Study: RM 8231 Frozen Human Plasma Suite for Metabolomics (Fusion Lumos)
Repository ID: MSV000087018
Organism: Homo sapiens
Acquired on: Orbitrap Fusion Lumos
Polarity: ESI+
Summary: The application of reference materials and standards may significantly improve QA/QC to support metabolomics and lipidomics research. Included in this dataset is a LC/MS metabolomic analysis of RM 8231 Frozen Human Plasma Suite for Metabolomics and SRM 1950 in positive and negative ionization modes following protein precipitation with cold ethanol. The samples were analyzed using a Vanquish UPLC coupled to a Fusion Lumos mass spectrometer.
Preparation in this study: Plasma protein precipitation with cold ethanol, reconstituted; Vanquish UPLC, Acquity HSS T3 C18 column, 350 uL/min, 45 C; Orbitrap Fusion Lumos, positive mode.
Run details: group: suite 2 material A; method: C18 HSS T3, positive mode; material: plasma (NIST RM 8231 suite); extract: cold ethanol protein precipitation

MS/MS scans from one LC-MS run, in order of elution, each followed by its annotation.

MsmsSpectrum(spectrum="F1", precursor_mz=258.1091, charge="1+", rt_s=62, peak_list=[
    (60.081,0.07,"C3H10N+ loss of C5H11O6P"),
    (86.096,0.18,"C5H12N+ loss of C3H9O6P"),
    (104.106,1.00,"C5H14NO+ loss of C3H7O5P"),
    (124.999,0.24,"C2H6O4P+ loss of C6H15NO2"),
    (184.073,0.14,"C5H15NO4P+ loss of C3H6O2"),
    (258.109,0.05,"C8H21NO6P+ (precursor)")
])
The ion is C8H21NO6P+.

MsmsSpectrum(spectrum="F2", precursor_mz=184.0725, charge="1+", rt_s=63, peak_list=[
    (60.080,0.20,"C3H10N+ loss of C4H5KO2"),
    (71.072,0.15),
    (86.096,1.00,"C5H12N+ loss of C2H3KO2"),
    (98.983,0.31,"C2H4KO2+ loss of C5H11N"),
    (104.106,0.08,"C5H14NO+ loss of C2HKO"),
    (124.999,0.85,"C4H6KO2+ loss of C3H9N"),
    (125.020,0.06),
    (184.073,0.47,"C7H15KNO2+ (precursor)")
])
The ion is C7H15KNO2+. This ion alone may not settle the call.

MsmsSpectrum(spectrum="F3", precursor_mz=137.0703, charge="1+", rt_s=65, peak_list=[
    (67.054,0.16,"C5H7+ loss of C2H2N2O"),
    (79.053,0.10,"C6H7+ loss of CH2N2O"),
    (81.069,0.14,"C6H9+ loss of CN2O"),
    (91.053,0.11),
    (92.049,0.09,"C6H6N+ loss of CH3NO"),
    (94.039,0.10),
    (94.064,0.43,"C6H8N+ loss of HNCO"),
    (95.049,0.08,"C6H7O+ loss of CH2N2"),
    (96.044,0.09,"C5H6NO+ loss of C2H3N"),
    (109.064,0.08),
    (110.034,0.28),
    (110.059,0.13,"C6H8NO+ loss of HCN"),
    (119.034,0.16),
    (137.070,1.00,"C7H9N2O+ (precursor)")
])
The ion is C7H9N2O+.

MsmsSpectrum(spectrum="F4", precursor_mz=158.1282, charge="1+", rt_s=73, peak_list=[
    (56.049,0.25,"C3H6N+ loss of C4H10N2O"),
    (56.964,0.23),
    (58.065,0.60,"C3H8N+ loss of C4H8N2O"),
    (68.049,0.15,"C4H6N+ loss of C3H10N2O"),
    (69.033,0.32,"C4H5O+ loss of C3H11N3"),
    (70.065,0.83,"C4H8N+ loss of C3H8N2O"),
    (71.049,1.00,"C4H7O+ loss of C3H9N3"),
    (71.060,0.70,"C3H7N2+ loss of C4H9NO"),
    (84.044,0.28,"C4H6NO+ loss of C3H10N2"),
    (84.080,0.74,"C5H10N+ loss of C2H6N2O"),
    (98.059,0.66,"C5H8NO+ loss of C2H8N2"),
    (112.075,0.87,"C6H10NO+ loss of CH6N2"),
    (130.064,0.16),
    (158.129,0.17,"C7H16N3O+ (precursor)")
])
The ion is C7H16N3O+. Possibly formed in the source.

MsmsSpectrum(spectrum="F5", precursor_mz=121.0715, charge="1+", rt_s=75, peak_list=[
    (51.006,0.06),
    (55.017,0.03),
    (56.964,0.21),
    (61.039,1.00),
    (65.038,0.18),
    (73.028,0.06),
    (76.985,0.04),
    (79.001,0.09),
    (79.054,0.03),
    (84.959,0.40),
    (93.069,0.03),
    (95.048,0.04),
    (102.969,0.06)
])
The ion is C2H9N4O2+.

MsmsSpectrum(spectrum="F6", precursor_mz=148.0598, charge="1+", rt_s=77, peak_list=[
    (56.049,0.18,"C3H6N+ loss of C2H4O4"),
    (57.069,0.09,"C4H9+ loss of CHNO4"),
    (58.994,0.12),
    (65.038,0.09),
    (67.054,0.09),
    (74.023,0.07,"C2H4NO2+ loss of C3H6O2"),
    (84.044,1.00,"C4H6NO+ loss of CH2O2 + H2O"),
    (84.080,0.36),
    (85.064,0.30),
    (92.049,0.08),
    (102.054,0.12,"C4H8NO2+ loss of CH2O2"),
    (102.090,0.12),
    (120.043,0.09),
    (120.080,0.08)
])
The ion is C5H10NO4+. Likely class: Carboxylic acids and derivatives.

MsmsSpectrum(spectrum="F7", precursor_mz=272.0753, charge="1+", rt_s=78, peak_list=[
    (60.055,0.12),
    (70.065,0.65,"C4H8N+"),
    (85.028,0.08,"C4H5O2+ loss of C7H9NO5"),
    (96.044,1.00,"C5H6NO+ loss of C6H8O6"),
    (98.975,0.07),
    (112.086,0.10),
    (116.070,0.19,"C5H10NO2+ loss of C6H4O5"),
    (128.985,0.05),
    (158.092,0.07),
    (175.118,0.19),
    (201.006,0.07),
    (213.122,0.09),
    (219.017,0.07),
    (255.145,0.08)
])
The ion is C11H14NO7+.
Possible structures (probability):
3-hydroxypyridine glucuronide, O=C(O)C1OC(Oc2cccnc2)C(O)C(O)C1O as [M+H]+: 0.28
Pyridine N-oxide glucuronide, O=C(O)C1OC(O[n+]2ccccc2)C(O)C(O)C1O as [M]+: 0.08
something else: 0.64

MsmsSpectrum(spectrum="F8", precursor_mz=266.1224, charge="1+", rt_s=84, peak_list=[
    (58.065,0.72,"C3H8N+"),
    (72.080,0.39,"C4H10N+ loss of C6H10O7"),
    (85.028,0.35,"C4H5O2+ loss of C6H15NO5"),
    (97.028,0.23,"C5H5O2+ loss of C5H15NO5"),
    (98.974,0.54),
    (99.978,0.23),
    (100.075,1.00,"C5H10NO+ loss of C5H10O6"),
    (104.070,0.39,"C4H10NO2+ loss of C6H10O5"),
    (146.080,0.32,"C6H12NO3+ loss of C4H8O4"),
    (184.096,0.18,"C9H14NO3+ loss of CH6O4"),
    (202.106,0.30,"C9H16NO4+ loss of CH2O2 + H2O"),
    (220.020,0.36),
    (230.101,0.23,"C10H16NO5+ loss of 2 H2O"),
    (238.031,0.32)
])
Likely formula C10H19NO7 ([M+H]+, ion C10H20NO7+).
Possible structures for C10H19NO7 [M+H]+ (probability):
CCC(NC(C=O)C(O)C(O)C(O)CO)C(=O)O: 0.13
something else: 0.87
